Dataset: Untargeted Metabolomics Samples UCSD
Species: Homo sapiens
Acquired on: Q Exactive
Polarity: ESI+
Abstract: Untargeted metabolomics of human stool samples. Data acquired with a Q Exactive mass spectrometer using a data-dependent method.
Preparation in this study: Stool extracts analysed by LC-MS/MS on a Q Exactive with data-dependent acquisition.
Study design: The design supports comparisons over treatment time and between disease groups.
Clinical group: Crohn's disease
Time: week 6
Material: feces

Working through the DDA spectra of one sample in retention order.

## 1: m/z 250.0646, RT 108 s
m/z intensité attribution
68.0498 29
92.0495 135 C6H6N+ from *c1ccc(N)cc1
94.0525 30
95.0604 275 C5H7N2+ from *Nc1ccccn1
108.0445 334 C6H6NO+
109.0479 24
110.0602 20
156.0116 999 C6H6NO2S+ from *S(=O)(=O)c1ccc(N)cc1
157.0068 87 C5H5N2O2S+ from *S(=O)(=O)Nc1ccccn1
157.0149 61
158.0069 23
184.0873 418 C11H10N3+ (H2O2S lost)
185.0908 47
250.0646 938 precursor
Annotation: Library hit: Sulfapyridine; C11H11N3O2S; [M+H]+; Nc1ccc(S(=O)(=O)Nc2ccccn2)cc1.

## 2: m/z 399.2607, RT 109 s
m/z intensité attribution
70.0654 538 C4H8N+
71.0688 33
71.0858 34
72.0811 76 C4H10N+
86.0965 207 C5H12N+
91.8913 37
101.0598 43 C5H9O2+
111.0443 20
129.1026 25
136.0757 34
178.0864 21
185.1653 99 C10H21N2O+
187.1080 999 C8H15N2O3+
188.1116 85
223.1077 111 C11H15N2O3+
229.1547 47 C11H21N2O3+
307.7414 21
378.2387 27
Annotation: Likely formula C19H34N4O5 ([M+H]+, ion C19H35N4O5+). Class: Polypeptides. (p = 0.98).
Structure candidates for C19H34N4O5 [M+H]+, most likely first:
  0.06 CC(C)CC(N)C(=O)NC(C(=O)N1CCCC1C(=O)NC(C)C(=O)O)C(C)C (in silico)
  0.04 CCC(C)C(N)C(=O)NC(C(=O)N1CCCC1C(=O)NC(C)C(=O)O)C(C)C (in silico)
  0.04 CCC(C)C(NC(=O)C(N)C(C)C)C(=O)N1CCCC1C(=O)NC(C)C(=O)O (in silico)
  0.86 other

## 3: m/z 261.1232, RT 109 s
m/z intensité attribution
70.0655 847 C4H8N+
72.0810 62
86.0966 239
98.0602 173 C5H8NO+
107.0491 172 C7H7O+
113.0709 89 C5H9N2O+
120.0812 73
136.0761 999 C8H10NO+
141.1026 70
154.0740 73
155.0816 103 C7H11N2O2+
166.0865 92
180.0685 62
201.1232 116
226.1071 132
237.9091 110
243.1341 78
261.1231 861 precursor
Annotation: Tentative: cyclo(tyrosyl-prolyl) (C14H16N2O3, [M+H]+), O=C1C(Cc2ccc(O)cc2)N=C(O)C2CCCN12, or a close isomer. Compound class: Carboxylic acids and derivatives.

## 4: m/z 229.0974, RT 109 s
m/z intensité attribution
70.0654 88 C4H8N+
72.0810 45
86.0965 53
91.8924 31
100.0758 31
105.0700 130 C8H9+
106.0734 44
116.0707 43
124.0758 27 C7H10NO+
133.1016 28 C10H13+ (C3N2O2 lost)
166.0865 25
183.0920 57 C12H11N2+ (CH2O2 lost)
183.1130 49
185.1076 47 C12H13N2+ (CO2 lost)
206.8736 25
211.0866 70 C13H11N2O+ (H2O lost)
212.0908 26
229.0972 999 precursor
Annotation: The ion is C13H13N2O2+. (p = 0.99)

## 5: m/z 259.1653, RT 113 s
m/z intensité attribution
69.0702 140 C5H9+
86.0602 113 C4H8NO+
86.0965 913 C5H12N+
87.0553 107 C3H7N2O+
141.1026 271 C7H13N2O+
142.1230 999 C8H16NO+
146.1178 245 C7H16NO2+
159.1493 207 C8H19N2O+
166.0864 483 C9H12NO2+ (C3H11NO2 lost)
168.1021 164 C9H14NO2+ (C3H9NO2 lost)
185.1288 629 C9H17N2O2+ (C3H6O2 lost)
200.1398 211
201.1239 258 C9H17N2O3+ (C3H6O lost)
226.1075 419
241.1547 998 C12H21N2O3+ (H2O lost)
242.1587 130
243.1341 147 C11H19N2O4+ (CH4 lost)
259.1650 111 precursor
Annotation: Likely formula C12H22N2O4 ([M+H]+, ion C12H23N2O4+). Class: Carboxylic acids and derivatives. (p = 0.97).
Structure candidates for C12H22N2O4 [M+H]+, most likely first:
  0.18 CCC(=O)NCCCCCNC(=O)CCC(=O)O (in silico)
  0.82 other

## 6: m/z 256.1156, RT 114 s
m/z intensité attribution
70.0654 69 C4H8N+
84.0809 51 C5H10N+
84.9599 100
86.0966 75 C5H12N+
89.0598 209 C4H9O2+
133.0862 172 C6H13O3+
137.0238 92 C7H5O3+
158.9277 46
165.0546 315 C9H9O3+ (CH10NNaO2 lost)
168.0998 52 C7H15NNaO2+ (C3H4O3 lost)
176.0710 61
204.9337 53
219.1129 68
225.1203 47
232.9274 60
237.1233 83
239.1491 139
256.1156 999 precursor
Annotation: Likely formula C10H19NO5 ([M+Na]+, ion C10H19NNaO5+). Class: Carboxylic acids and derivatives. This ion alone may not settle the call. (p = 0.92)

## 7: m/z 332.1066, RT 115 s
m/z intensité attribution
86.0966 36 C5H12N+
136.0760 152 C8H10NO+
137.0839 460 C8H11NO+•
138.0873 24
154.0865 198 C8H12NO2+
165.0661 694 C8H9N2O2+
166.0694 57
168.0480 655 C8H10NOS+
169.0515 62
187.1445 21
196.0306 23
197.0387 41 C8H9N2O2S+
201.1237 28
284.1037 26
298.1187 22
299.1264 155 C16H17N3O3+•
300.1300 29
332.1064 999 precursor
Annotation: Likely formula C16H17N3O3S ([M+H]+, ion C16H18N3O3S+). Class: Benzimidazoles. (p = 0.99).
Structure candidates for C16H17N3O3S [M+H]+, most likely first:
  0.11 COc1ccc2nc(SCc3[nH]cc(C)c(=O)c3C)[nH]c2c1O (in silico)
  0.89 other

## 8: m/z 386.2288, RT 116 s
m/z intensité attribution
70.0655 503 C4H8N+
72.0811 42 C4H10N+
84.0809 86 C5H10N+
86.0965 89 C5H12N+
91.8914 29
95.0603 63 C5H7N2+
110.0715 433 C5H8N3+
111.0750 29
112.0870 81 C5H10N3+
143.1182 90 C7H15N2O+
156.0768 192 C6H10N3O2+
199.1080 52 C9H15N2O3+
217.1184 438 C9H17N2O4+
218.1212 29
229.1547 78 C11H21N2O3+
340.2230 218 C17H30N3O4+ (CH2O2 lost)
341.2254 30
386.2288 999 precursor
Annotation: Likely formula C18H31N3O6 ([M+H]+, ion C18H32N3O6+). (p = 0.73)

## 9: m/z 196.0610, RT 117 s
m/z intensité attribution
89.0598 26
108.0445 59 C6H6NO+ (C3H4O3 lost)
110.0602 27
136.0397 601 C7H6NO2+ (C2H4O2 lost)
137.0430 42
152.0708 62 C8H10NO2+ (CO2 lost)
154.0501 37
178.0501 999 C9H8NO3+ (H2O lost)
179.0535 106
196.0609 564 precursor
Annotation: Likely formula C9H9NO4 ([M+H]+, ion C9H10NO4+). (p = 0.97)

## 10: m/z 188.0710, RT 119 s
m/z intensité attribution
71.0495 26
72.0811 32
84.0810 28
86.0965 27
100.0759 39
109.0649 33
121.9664 47
125.0965 27
142.0654 175 C10H8N+ (CH2O2 lost)
144.0811 49 C10H10N+ (CO2 lost)
146.0604 87 C9H8NO+ (C2H2O lost)
153.0913 26
160.0758 23
162.0550 415 C9H8NO2+ (C2H2 lost)
170.0274 89
170.0602 999 C11H8NO+ (H2O lost)
171.0636 100
188.0710 313 precursor
Annotation: The ion is C11H10NO2+. (p = 1.00)

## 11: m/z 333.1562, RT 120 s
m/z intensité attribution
83.0605 380 C4H7N2+
84.0445 301 C4H6NO+
86.0967 169 C5H12N+
101.0713 150 C4H9N2O+
129.1025 380 C6H13N2O+
130.0654 456 C9H8N+
132.0813 168 C9H10N+
157.0975 164 C7H13N2O2+
173.1288 361 C8H17N2O2+
188.0710 627 C11H10NO2+
205.0979 213 C11H13N2O2+
264.0182 245
270.1237 318 C15H16N3O2+ (CH5NO2 lost)
282.0294 136
315.1453 999 C16H19N4O3+ (H2O lost)
316.1297 358 C16H18N3O4+ (NH3 lost)
316.1494 209
317.1136 180
Annotation: Likely formula C16H20N4O4 ([M+H]+, ion C16H21N4O4+). Class: Carboxylic acids and derivatives. (p = 0.97).
Structure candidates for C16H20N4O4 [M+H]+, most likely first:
  0.48 Glutaminyl-tryptophan, NC(=O)CCC(N)C(=O)NC(Cc1c[nH]c2ccccc12)C(=O)O
  0.08 NC(=O)C(N)CCC(=O)NC(Cc1c[nH]c2ccccc12)C(=O)O
  0.44 other

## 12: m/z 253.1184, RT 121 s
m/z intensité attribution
84.0809 138 C5H10N+
86.0965 68 C5H12N+
87.0440 159 C4H7O2+
89.0597 48 C4H9O2+
110.0714 320
136.0762 73 C8H10NO+
151.0865 58 C8H11N2O+
156.0770 84
162.0550 999 C9H8NO2+ (C3H9NO2 lost)
163.0585 99
177.1389 128
190.0501 361 C10H8NO3+ (C2H9NO lost)
190.1230 48
191.0535 48
191.1180 72 C11H15N2O+ (CH2O3 lost)
208.0607 558 C10H10NO4+ (C2H7N lost)
208.0973 70 C11H14NO3+ (CH3NO lost)
211.0901 51
Annotation: The ion is C12H17N2O4+. (p = 0.99)

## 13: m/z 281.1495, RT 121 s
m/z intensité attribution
56.0500 31
70.0654 22
74.0603 64 C3H8NO+
86.0964 20
116.0708 141 C5H10NO2+
120.0810 999 C8H10N+
121.0844 110
134.0815 436 C5H12NO3+
144.0659 83 C6H10NO3+
177.0662 23
178.0864 24
236.1757 82
241.0819 58
263.1392 88 C14H19N2O3+ (H2O lost)
264.0183 24
269.0769 215
281.1494 62 precursor
Annotation: Likely formula C14H20N2O4 ([M+H]+, ion C14H21N2O4+). Class: Carboxylic acids and derivatives. (p = 0.98).
Structure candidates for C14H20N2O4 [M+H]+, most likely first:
  0.21 COC(=O)C(NC(=O)C(N)Cc1ccccc1)C(C)O (in silico)
  0.79 other

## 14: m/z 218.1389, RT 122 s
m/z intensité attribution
55.0547 34
62.0605 181 C2H8NO+
72.0811 266 C4H10N+
83.0857 94 C6H11+
86.0966 98 C5H12N+
110.0966 39
111.0804 45 C7H11O+
138.0916 31
139.0757 33
144.0810 196
145.0844 66
146.1177 61 C7H16NO2+ (C3H4O2 lost)
177.0505 30
182.1180 696 C10H16NO2+ (2 H2O lost)
183.1214 94
200.1286 999 C10H18NO3+ (H2O lost)
201.1321 108
218.1387 36 precursor
Annotation: The ion is C10H20NO4+. (p = 1.00)

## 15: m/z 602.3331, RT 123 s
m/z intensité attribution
56.0500 104 C3H6N+
70.0654 469 C4H8N+
84.0809 229 C5H10N+
86.0965 447 C5H12N+
104.0529 64 C4H10NS+
129.1025 354 C6H13N2O+
130.0865 102 C6H12NO2+
147.1131 272 C6H15N2O2+
153.0659 113 C7H9N2O2+
170.0926 787 C7H12N3O2+
171.0962 70
218.0959 602
226.1550 230 C11H20N3O2+
244.1657 999 C11H22N3O3+
245.1692 132
246.0909 429
254.1327 65 C12H20N3OS+
359.1752 177 C15H27N4O4S+
Annotation: Likely formula C26H47N7O7S ([M+H]+, ion C26H48N7O7S+). Class: Polypeptides. (p = 0.98)

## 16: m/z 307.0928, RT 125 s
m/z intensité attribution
70.0291 237 C3H4NO+
70.0654 166 C4H8N+
72.0811 66 C4H10N+
84.0809 168 C5H10N+
86.0965 249
88.0395 59 C3H6NO2+
100.0758 274 C5H10NO+
116.0709 92 C5H10NO2+
120.0811 159 C8H10N+
132.1022 57
133.1014 63 C10H13+
146.0603 999 C9H8NO+
147.0637 166
174.0553 229 C10H8NO2+
177.0500 162 C5H9N2O5+
188.0706 57 C11H10NO2+
261.0866 68 C13H13N2O4+ (CH2O2 lost)
267.1682 81
Annotation: Likely formula C14H14N2O6 ([M+H]+, ion C14H15N2O6+). Class: Carboxylic acids and derivatives. (p = 0.70).
Structure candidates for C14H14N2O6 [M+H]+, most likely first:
  0.39 2-oxindole-3-acetyl-aspartic acid, O=C(O)CC(NC(=O)CC1C(=O)Nc2ccccc21)C(=O)O
  0.61 other

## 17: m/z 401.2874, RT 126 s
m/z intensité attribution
60.0561 158
70.0655 999 C4H8N+
72.0810 423 C4H10N+
84.0809 312 C5H10N+
86.0965 543 C5H12N+
88.0394 114 C3H6NO2+
110.0714 124 C5H8N3+
112.0869 181 C5H10N3+
116.0707 168 C5H10NO2+
129.1025 159 C6H13N2O+
136.0761 118 C8H10NO+
157.1083 102 C6H13N4O+
172.0718 162 C6H10N3O3+
183.1496 107 C10H19N2O+
225.1711 213 C11H21N4O+
229.1544 170 C11H21N2O3+
288.2029 190 C12H26N5O3+
401.2870 637 precursor
Annotation: [M+H]+ of C18H36N6O4: isoleucylleucylarginine, CCC(C)C(N)C(=O)NC(CC(C)C)C(=O)NC(CCCN=C(N)N)C(=O)O, or an isomer much like it. Class: Polypeptides. (p = 0.90)

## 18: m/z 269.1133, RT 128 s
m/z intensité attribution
84.0809 99 C5H10N+
130.0864 39
134.0967 648 C9H12N+
135.0999 61
160.0757 25
161.1074 422 C10H13N2+
162.0915 27
162.1108 54
178.0865 828 C10H12NO2+ (C2H5NO3 lost)
179.0899 103
179.1182 37
197.1290 138 C10H17N2O2+ (C2O3 lost)
205.0975 999 C11H13N2O2+ (CH2O2 + H2O lost)
206.1010 110
223.1078 128 C11H15N2O3+ (CH2O2 lost)
225.1237 56 C11H17N2O3+ (CO2 lost)
251.1029 34
269.1131 208 precursor
Annotation: Likely formula C12H16N2O5 ([M+H]+, ion C12H17N2O5+). Class: Carboxylic acids and derivatives. (p = 0.99).
Structure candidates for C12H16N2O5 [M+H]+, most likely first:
  0.18 NC(CCCCn1c(C=O)ccc1C(=O)O)C(=O)O (in silico)
  0.82 other

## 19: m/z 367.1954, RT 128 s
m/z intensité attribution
70.0654 77 C4H8N+
72.0810 95 C4H10N+
84.0809 140 C5H10N+
86.0964 108 C5H12N+
120.0810 131 C8H10N+
136.0759 76 C8H10NO+
153.1277 129 C10H17O+
155.0429 358 C4H8N2NaO3+
175.1236 172 C11H15N2+
193.1339 55 C11H17N2O+
254.1114 311 C9H17N3NaO4+
262.0942 61
263.1025 294
268.1270 484 C10H19N3NaO4+ (C5H9NO lost)
269.1301 65
335.1239 277
350.1711 289
367.1953 999 precursor
Annotation: Likely formula C15H28N4O5 ([M+Na]+, ion C15H28N4NaO5+). (p = 0.92)

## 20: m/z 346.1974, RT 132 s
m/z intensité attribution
70.0654 222 C4H8N+
72.0811 837 C4H10N+
84.0809 301 C5H10N+
86.0965 999 C5H12N+
98.0966 127 C6H12N+
116.0708 108 C5H10NO2+
127.0869 106 C6H11N2O+
132.1022 111 C6H14NO2+
135.0556 250 C7H7N2O+
142.0865 192 C7H12NO2+
157.1336 198 C8H17N2O+
159.1128 135 C7H15N2O2+
186.1241 135 C8H16N3O2+
187.1081 993 C8H15N2O3+
188.1120 100
201.1239 203 C9H17N2O3+
212.0378 182
215.1029 207 C9H15N2O4+
Annotation: Likely formula C15H27N3O6 ([M+H]+, ion C15H28N3O6+). Class: Polypeptides. (p = 0.91).
Structure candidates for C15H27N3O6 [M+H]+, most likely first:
  0.28 Asp-Val-Leu, CC(C)CC(NC(=O)C(NC(=O)C(N)CC(=O)O)C(C)C)C(=O)O
  0.12 Asp-Val-Ile, CCC(C)C(NC(=O)C(NC(=O)C(N)CC(=O)O)C(C)C)C(=O)O
  0.60 other

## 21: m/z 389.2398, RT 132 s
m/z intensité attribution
70.0655 190 C4H8N+
72.0811 543 C4H10N+
84.0809 108 C5H10N+
86.0965 999 C5H12N+
107.0492 278 C7H7O+
116.0708 205 C5H10NO2+
120.0810 136 C8H10N+
128.1071 76 C7H14NO+
131.0817 89 C5H11N2O2+
141.0661 102 C6H9N2O2+
149.0235 435 C8H5O3+
149.0599 179 C9H9O2+
159.0767 96 C6H11N2O3+
173.1288 89 C8H17N2O2+
201.1239 118 C9H17N2O3+
231.1704 146 C11H23N2O3+
240.1340 77 C11H18N3O3+
254.1501 114 C12H20N3O3+
Annotation: Likely formula C17H32N4O6 ([M+H]+, ion C17H33N4O6+). (p = 0.95)

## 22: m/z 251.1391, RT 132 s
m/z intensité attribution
70.0654 23
86.0601 180
86.0966 25 C5H12N+
104.0706 76 C4H10NO2+
107.0492 72 C7H7O+
114.0915 22
116.0707 90
120.0810 999 C8H10N+
121.0843 91
137.0237 70
165.0658 58
178.0500 29
192.1024 32
204.1387 62
251.1390 60 precursor
Annotation: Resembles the [M+H]+ spectrum of Phenylalanylisoleucine (CCC(C)C(NC(=O)C(N)Cc1ccccc1)C(=O)O, m/z 279.1703); the precursor differs by -C2H4. (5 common, 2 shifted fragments) That gives C13H18N2O3 ([M+H]+). Treat the relationship as a lead only.

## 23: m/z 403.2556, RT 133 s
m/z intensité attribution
70.0654 179 C4H8N+
72.0811 999 C4H10N+
84.0809 136 C5H10N+
86.0965 793 C5H12N+
107.0493 205 C7H7O+
116.0708 81 C5H10NO2+
124.0395 180 C6H6NO2+
129.1025 71 C6H13N2O+
159.1129 172 C7H15N2O2+
163.0755 106 C10H11O2+
173.0921 97 C7H13N2O3+
175.0239 150 C6H7O6+
187.1085 130 C8H15N2O3+
207.0656 93 C11H11O4+
217.1542 145 C10H21N2O3+
231.1703 89 C11H23N2O3+
256.0446 130
291.0864 122
Annotation: Likely formula C18H34N4O6 ([M+H]+, ion C18H35N4O6+). (p = 0.92)

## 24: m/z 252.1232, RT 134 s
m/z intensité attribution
86.0601 999 C4H8NO+
87.0441 62 C4H7O2+
87.0635 38
104.0707 149 C4H10NO2+
107.0493 318 C7H7O+
108.0526 20
116.0708 27
120.0810 30
207.1496 25
252.1231 43 precursor
Annotation: Likely formula C13H17NO4 ([M+H]+, ion C13H18NO4+). Class: Carboxylic acids and derivatives. (p = 0.98).
Structure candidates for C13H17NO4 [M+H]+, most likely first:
  0.21 O=C(O)CCCNC(=O)CCc1ccc(O)cc1 (in silico)
  0.79 other

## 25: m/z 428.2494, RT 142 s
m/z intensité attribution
69.0338 326 C4H5O+
70.0655 552
72.0811 462
83.0492 133 C5H7O+
84.0809 259
86.0965 435
87.0442 562 C4H7O2+
89.0598 999 C4H9O2+
99.0441 319 C5H7O2+
111.0442 384 C6H7O2+
116.0707 159
125.0602 101 C7H9O2+
131.0706 124 C6H11O3+
133.0862 469 C6H13O3+
151.0968 113 C6H15O4+
155.0704 248 C8H11O3+
235.1081 105
411.2225 438 C18H35O10+ (NH3 lost)
Annotation: The ion is C18H38NO10+. (p = 0.94)

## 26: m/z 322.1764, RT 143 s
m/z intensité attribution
70.0655 278 C4H8N+
72.0811 139 C4H10N+
84.0809 219 C5H10N+
86.0966 238 C5H12N+
98.0601 999 C5H8NO+
116.0708 127 C5H10NO2+
120.0811 287 C8H10N+
126.0552 780 C6H8NO2+
138.0917 201 C8H12NO+
143.1070 117 C8H15O2+
168.0658 146 C8H10NO3+
177.1026 202 C10H13N2O+
181.0974 476 C9H13N2O2+
185.0926 160 C8H13N2O3+
210.0766 248 C10H12NO4+
259.1440 119 C15H19N2O2+ (CH5NO2 lost)
276.1707 232 C15H22N3O2+ (CH2O2 lost)
322.1772 367 precursor
Annotation: The ion is C16H24N3O4+. (p = 0.99)

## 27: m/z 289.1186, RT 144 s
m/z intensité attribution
88.0394 50 C3H6NO2+
130.0654 46 C9H8N+
168.0809 52 C12H10N+
170.0966 439 C12H12N+
171.1001 59
180.0810 151 C13H10N+
185.0603 50 C12H9O2+
188.0710 113 C11H10NO2+
198.0918 55 C13H12NO+ (C2H5NO3 lost)
210.0916 132 C14H12NO+ (CH5NO3 lost)
216.1021 999 C13H14NO2+ (C2H3NO2 lost)
217.1055 141
226.0862 91 C14H12NO2+ (CH5NO2 lost)
227.0849 232
245.0955 160
272.0918 434 C15H14NO4+ (NH3 lost)
273.0952 70
289.1182 221 precursor
Annotation: Likely formula C15H16N2O4 ([M+H]+, ion C15H17N2O4+). Class: Harmala alkaloids. (p = 0.97).
Structure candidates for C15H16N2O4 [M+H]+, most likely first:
  0.50 O=C(O)CCC1NC(C(=O)O)Cc2c1[nH]c1ccccc21
  0.05 O=C(O)CCC1(C(=O)O)NCCc2c1[nH]c1ccccc21
  0.45 other

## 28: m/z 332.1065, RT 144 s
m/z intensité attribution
96.0444 22
124.0759 27
134.0603 68 C8H8NO+
135.0681 42
149.0711 125 C8H9N2O+
161.0710 39
166.0323 95 C8H8NOS+
179.0276 36
180.0354 319 C8H8N2OS+•
181.0435 210 C8H9N2OS+
184.0430 29
281.1157 60
314.0958 999 C16H16N3O2S+ (H2O lost)
315.0991 190
332.1063 208 precursor
Annotation: Likely formula C16H17N3O3S ([M+H]+, ion C16H18N3O3S+). Class: Benzimidazoles. (p = 1.00).
Structure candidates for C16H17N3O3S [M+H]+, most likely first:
  0.16 COc1ccc2nc(SCc3[nH]cc(C)c(=O)c3CO)[nH]c2c1 (in silico)
  0.05 COc1ccc2nc(S(=O)Cc3[nH]cc(C)c(=O)c3C)[nH]c2c1
  0.79 other

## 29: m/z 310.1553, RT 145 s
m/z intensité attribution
70.0654 23 C4H8N+
72.0811 22 C4H10N+
84.0808 28 C5H10N+
86.0965 34 C5H12N+
91.8916 11
96.0444 21 C5H6NO+
116.0709 15
129.1023 10
130.0865 13
165.0548 27
186.0918 422 C12H12NO+
187.0953 44
190.1230 11
200.1075 332 C13H14NO+
201.1109 44
228.1020 165 C14H14NO2+ (C4H6N2 lost)
229.1055 24
310.1551 999 precursor
Annotation: Likely formula C18H19N3O2 ([M+H]+, ion C18H20N3O2+). Class: Indoles and derivatives. (p = 0.90).
Structure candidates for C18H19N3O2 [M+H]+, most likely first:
  0.27 Cc1nccn1CC1CCc2c(c3cccc(O)c3n2C)C1=O
  0.13 Cc1nccn1CC1CCc2c(c3ccc(O)cc3n2C)C1=O
  0.10 Cc1nccn1CC1CCc2c(c3cc(O)ccc3n2C)C1=O
  0.50 other
